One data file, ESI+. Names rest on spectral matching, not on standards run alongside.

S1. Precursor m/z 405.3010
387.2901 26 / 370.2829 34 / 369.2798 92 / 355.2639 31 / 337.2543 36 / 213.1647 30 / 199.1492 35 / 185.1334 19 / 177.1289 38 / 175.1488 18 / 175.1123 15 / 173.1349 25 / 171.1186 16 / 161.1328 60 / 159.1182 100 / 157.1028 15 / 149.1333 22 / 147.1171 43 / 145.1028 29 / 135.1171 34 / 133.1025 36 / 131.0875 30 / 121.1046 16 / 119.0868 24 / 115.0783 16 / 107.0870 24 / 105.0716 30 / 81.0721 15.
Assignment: Ion formula C25H41O4+; adduct and structure open. Likely class: Steroids and steroid derivatives. tR 6.2 min.
Fragment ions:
  m/z 81.0721 C6H9+
  m/z 105.0716 C8H9+
  m/z 107.0870 C8H11+
  m/z 119.0868 C9H11+
  m/z 131.0875 C10H11+
  m/z 133.1025 C10H13+
  m/z 135.1171 C10H15+
  m/z 145.1028 C11H13+
  m/z 147.1171 C11H15+
  m/z 149.1333 C11H17+
  m/z 157.1028 C12H13+
  m/z 159.1182 C12H15+
  m/z 161.1328 C12H17+
  m/z 171.1186 C13H15+
  m/z 173.1349 C13H17+
  m/z 175.1123 C12H15O+
  m/z 175.1488 C13H19+
  m/z 177.1289 C12H17O+
  m/z 185.1334 C14H17+
  m/z 199.1492 C15H19+
  m/z 213.1647 C16H21+
  m/z 337.2543 C24H33O+
  m/z 355.2639 C24H35O2+
  m/z 369.2798 C25H37O2+
  m/z 387.2901 C25H39O3+

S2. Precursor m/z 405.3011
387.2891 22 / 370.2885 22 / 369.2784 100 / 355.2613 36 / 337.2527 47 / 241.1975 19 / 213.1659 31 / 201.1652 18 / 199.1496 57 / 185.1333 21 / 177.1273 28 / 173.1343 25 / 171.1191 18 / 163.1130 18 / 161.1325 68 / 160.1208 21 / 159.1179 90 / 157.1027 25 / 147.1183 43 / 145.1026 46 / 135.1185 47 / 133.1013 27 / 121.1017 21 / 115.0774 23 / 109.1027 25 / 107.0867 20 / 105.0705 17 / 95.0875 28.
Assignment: Ion formula C25H41O4+; adduct and structure open. tR 6.2 min.
Fragment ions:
  m/z 95.0875 C7H11+
  m/z 105.0705 C8H9+
  m/z 107.0867 C8H11+
  m/z 109.1027 C8H13+
  m/z 115.0774 C6H11O2+
  m/z 121.1017 C9H13+
  m/z 133.1013 C10H13+
  m/z 135.1185 C10H15+
  m/z 145.1026 C11H13+
  m/z 147.1183 C11H15+
  m/z 157.1027 C12H13+
  m/z 159.1179 C12H15+
  m/z 161.1325 C12H17+
  m/z 163.1130 C11H15O+
  m/z 171.1191 C13H15+
  m/z 173.1343 C13H17+
  m/z 177.1273 C12H17O+
  m/z 185.1333 C14H17+
  m/z 199.1496 C15H19+
  m/z 201.1652 C15H21+
  m/z 213.1659 C16H21+
  m/z 241.1975 C18H25+
  m/z 337.2527 C24H33O+
  m/z 369.2784 C25H37O2+
  m/z 387.2891 C25H39O3+

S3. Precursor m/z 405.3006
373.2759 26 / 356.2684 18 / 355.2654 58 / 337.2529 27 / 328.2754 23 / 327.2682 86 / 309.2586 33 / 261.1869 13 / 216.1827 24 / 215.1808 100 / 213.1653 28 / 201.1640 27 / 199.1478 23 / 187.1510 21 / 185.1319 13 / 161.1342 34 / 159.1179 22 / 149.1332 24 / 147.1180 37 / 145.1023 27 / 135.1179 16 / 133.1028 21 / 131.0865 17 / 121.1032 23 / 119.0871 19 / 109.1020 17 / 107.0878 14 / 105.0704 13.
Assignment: Tentative: methyl (3alpha)-3-hydroxy-12-oxocholan-24-oate (C25H40O4, [M+H]+), COC(=O)CCC(C)C1CCC2C3CCC4CC(O)CCC4(C)C3CC(=O)C12C, or a close isomer. tR 6.8 min.
Fragment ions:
  m/z 105.0704 C8H9+
  m/z 107.0878 C8H11+
  m/z 109.1020 C8H13+
  m/z 119.0871 C9H11+
  m/z 121.1032 C9H13+
  m/z 131.0865 C10H11+
  m/z 133.1028 C10H13+
  m/z 135.1179 C10H15+
  m/z 145.1023 C11H13+
  m/z 147.1180 C11H15+
  m/z 149.1332 C11H17+
  m/z 159.1179 C12H15+
  m/z 161.1342 C12H17+
  m/z 187.1510 C14H19+
  m/z 199.1478 C15H19+
  m/z 201.1640 C15H21+
  m/z 213.1653 C16H21+
  m/z 215.1808 C16H23+
  m/z 309.2586 C23H33+
  m/z 327.2682 C23H35O+
  m/z 337.2529 C24H33O+
  m/z 355.2654 C24H35O2+
  m/z 373.2759 C24H37O3+

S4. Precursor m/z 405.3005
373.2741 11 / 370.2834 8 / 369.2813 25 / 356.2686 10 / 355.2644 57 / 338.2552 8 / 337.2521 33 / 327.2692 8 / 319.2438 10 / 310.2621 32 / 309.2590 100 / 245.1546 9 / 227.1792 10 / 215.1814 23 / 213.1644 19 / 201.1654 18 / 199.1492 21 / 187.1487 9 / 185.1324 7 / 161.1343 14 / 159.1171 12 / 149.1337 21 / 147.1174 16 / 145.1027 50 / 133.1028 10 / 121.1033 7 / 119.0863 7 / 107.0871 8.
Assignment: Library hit: methyl (3alpha)-3-hydroxy-12-oxocholan-24-oate; C25H40O4; [M+H]+; COC(=O)CCC(C)C1CCC2C3CCC4CC(O)CCC4(C)C3CC(=O)C12C. A positional isomer or stereoisomer could give the same spectrum. tR 6.9 min.
Fragment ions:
  m/z 107.0871 C8H11+
  m/z 119.0863 C9H11+
  m/z 121.1033 C9H13+
  m/z 133.1028 C10H13+
  m/z 145.1027 C11H13+
  m/z 147.1174 C11H15+
  m/z 149.1337 C11H17+
  m/z 159.1171 C12H15+
  m/z 161.1343 C12H17+
  m/z 185.1324 C14H17+
  m/z 187.1487 C14H19+
  m/z 199.1492 C15H19+
  m/z 201.1654 C15H21+
  m/z 213.1644 C16H21+
  m/z 215.1814 C16H23+
  m/z 227.1792 C17H23+
  m/z 245.1546 C16H21O2+
  m/z 309.2590 C23H33+
  m/z 319.2438 C24H31+
  m/z 327.2692 C23H35O+
  m/z 337.2521 C24H33O+
  m/z 355.2644 C24H35O2+
  m/z 369.2813 C25H37O2+
  m/z 373.2741 C24H37O3+

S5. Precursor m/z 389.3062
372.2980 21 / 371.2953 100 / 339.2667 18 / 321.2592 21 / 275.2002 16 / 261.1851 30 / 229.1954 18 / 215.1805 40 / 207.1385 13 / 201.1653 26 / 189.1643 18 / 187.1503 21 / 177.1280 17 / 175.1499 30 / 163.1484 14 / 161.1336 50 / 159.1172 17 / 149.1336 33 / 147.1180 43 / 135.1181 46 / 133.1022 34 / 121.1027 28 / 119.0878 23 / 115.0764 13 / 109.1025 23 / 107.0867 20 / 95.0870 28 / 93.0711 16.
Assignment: Ion formula C25H41O3+; adduct and structure open. tR 7.3 min.
Fragment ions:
  m/z 93.0711 C7H9+
  m/z 95.0870 C7H11+
  m/z 107.0867 C8H11+
  m/z 109.1025 C8H13+
  m/z 115.0764 C6H11O2+
  m/z 119.0878 C9H11+
  m/z 121.1027 C9H13+
  m/z 133.1022 C10H13+
  m/z 135.1181 C10H15+
  m/z 147.1180 C11H15+
  m/z 149.1336 C11H17+
  m/z 159.1172 C12H15+
  m/z 161.1336 C12H17+
  m/z 163.1484 C12H19+
  m/z 175.1499 C13H19+
  m/z 177.1280 C12H17O+
  m/z 187.1503 C14H19+
  m/z 189.1643 C14H21+
  m/z 201.1653 C15H21+
  m/z 207.1385 C13H19O2+
  m/z 215.1805 C16H23+
  m/z 229.1954 C17H25+
  m/z 261.1851 C17H25O2+
  m/z 275.2002 C18H27O2+
  m/z 321.2592 C24H33+
  m/z 371.2953 C25H39O2+
Ranked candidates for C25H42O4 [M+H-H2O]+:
  0.23 Methyl Deoxycholate, COC(=O)CCC(C)C1CCC2C3CCC4CC(O)CCC4(C)C3CC(O)C12C
  0.03 COC1CCC2(C)C(CCC3C2CC(O)C2(C)C(C(C)CCC(=O)O)CCC32)C1
  0.74 something else

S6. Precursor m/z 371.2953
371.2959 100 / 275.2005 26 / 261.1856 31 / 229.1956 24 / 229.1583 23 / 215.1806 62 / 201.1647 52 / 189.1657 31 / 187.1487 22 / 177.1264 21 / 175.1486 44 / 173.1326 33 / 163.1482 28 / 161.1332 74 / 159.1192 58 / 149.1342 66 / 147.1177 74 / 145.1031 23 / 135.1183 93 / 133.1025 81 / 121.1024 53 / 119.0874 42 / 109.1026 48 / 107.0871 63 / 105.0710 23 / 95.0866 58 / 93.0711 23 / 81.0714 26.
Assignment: Ion formula C25H39O2+; adduct and structure open. tR 7.3 min.
Fragment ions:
  m/z 81.0714 C6H9+
  m/z 93.0711 C7H9+
  m/z 95.0866 C7H11+
  m/z 105.0710 C8H9+
  m/z 107.0871 C8H11+
  m/z 109.1026 C8H13+
  m/z 119.0874 C9H11+
  m/z 121.1024 C9H13+
  m/z 133.1025 C10H13+
  m/z 135.1183 C10H15+
  m/z 145.1031 C11H13+
  m/z 147.1177 C11H15+
  m/z 149.1342 C11H17+
  m/z 159.1192 C12H15+
  m/z 161.1332 C12H17+
  m/z 163.1482 C12H19+
  m/z 173.1326 C13H17+
  m/z 175.1486 C13H19+
  m/z 187.1487 C14H19+
  m/z 189.1657 C14H21+
  m/z 201.1647 C15H21+
  m/z 215.1806 C16H23+
  m/z 229.1583 C16H21O+
  m/z 229.1956 C17H25+
  m/z 261.1856 C17H25O2+
  m/z 275.2005 C18H27O2+
  m/z 371.2959 C25H39O2+ (precursor)

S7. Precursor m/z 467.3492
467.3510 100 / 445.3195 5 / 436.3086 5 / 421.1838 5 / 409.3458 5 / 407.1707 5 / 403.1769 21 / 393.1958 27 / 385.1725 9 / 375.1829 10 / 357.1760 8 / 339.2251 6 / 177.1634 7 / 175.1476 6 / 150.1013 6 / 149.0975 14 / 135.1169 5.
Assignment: Not annotated. tR 7.5 min.

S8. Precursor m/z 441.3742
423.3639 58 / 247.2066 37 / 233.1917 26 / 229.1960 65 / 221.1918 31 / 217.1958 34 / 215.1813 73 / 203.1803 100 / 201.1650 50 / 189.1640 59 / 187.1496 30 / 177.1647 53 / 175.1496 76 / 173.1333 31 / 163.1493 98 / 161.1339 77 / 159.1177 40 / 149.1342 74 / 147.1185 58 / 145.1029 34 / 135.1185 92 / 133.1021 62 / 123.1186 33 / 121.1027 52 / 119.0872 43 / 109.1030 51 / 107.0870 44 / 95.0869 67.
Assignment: Soyaspongenol C, C30H48O2, [M+H]+, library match (level 2). SMILES CC1(C)C=CC2(C)CCC3(C)C(=CCC4C5(C)CCC(O)C(C)(CO)C5CCC43C)C2C1. tR 7.6 min.
Fragment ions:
  m/z 95.0869 C7H11+
  m/z 107.0870 C8H11+
  m/z 109.1030 C8H13+
  m/z 119.0872 C9H11+
  m/z 121.1027 C9H13+
  m/z 123.1186 C9H15+
  m/z 133.1021 C10H13+
  m/z 135.1185 C10H15+
  m/z 145.1029 C11H13+
  m/z 147.1185 C11H15+
  m/z 149.1342 C11H17+
  m/z 159.1177 C12H15+
  m/z 161.1339 C12H17+
  m/z 163.1493 C12H19+
  m/z 173.1333 C13H17+
  m/z 175.1496 C13H19+
  m/z 177.1647 C13H21+
  m/z 187.1496 C14H19+
  m/z 189.1640 C14H21+
  m/z 201.1650 C15H21+
  m/z 203.1803 C15H23+
  m/z 215.1813 C16H23+
  m/z 217.1958 C16H25+
  m/z 221.1918 C15H25O+
  m/z 229.1960 C17H25+
  m/z 233.1917 C16H25O+
  m/z 247.2066 C17H27O+
  m/z 423.3639 C30H47O+

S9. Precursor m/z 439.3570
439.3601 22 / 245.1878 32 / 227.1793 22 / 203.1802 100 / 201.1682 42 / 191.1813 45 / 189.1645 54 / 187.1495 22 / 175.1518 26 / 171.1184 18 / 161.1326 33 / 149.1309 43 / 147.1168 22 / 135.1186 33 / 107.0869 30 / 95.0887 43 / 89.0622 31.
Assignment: Ion formula C30H47O2+; adduct and structure open. tR 8.0 min.
Fragment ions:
  m/z 107.0869 C8H11+
  m/z 135.1186 C10H15+
  m/z 147.1168 C11H15+
  m/z 161.1326 C12H17+
  m/z 171.1184 C13H15+
  m/z 187.1495 C14H19+
  m/z 189.1645 C14H21+
  m/z 191.1813 C14H23+
  m/z 203.1802 C15H23+
  m/z 227.1793 C17H23+
  m/z 439.3601 C30H47O2+ (precursor)

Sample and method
Sample origin: Mus musculus
Instrument: maXis
Preparation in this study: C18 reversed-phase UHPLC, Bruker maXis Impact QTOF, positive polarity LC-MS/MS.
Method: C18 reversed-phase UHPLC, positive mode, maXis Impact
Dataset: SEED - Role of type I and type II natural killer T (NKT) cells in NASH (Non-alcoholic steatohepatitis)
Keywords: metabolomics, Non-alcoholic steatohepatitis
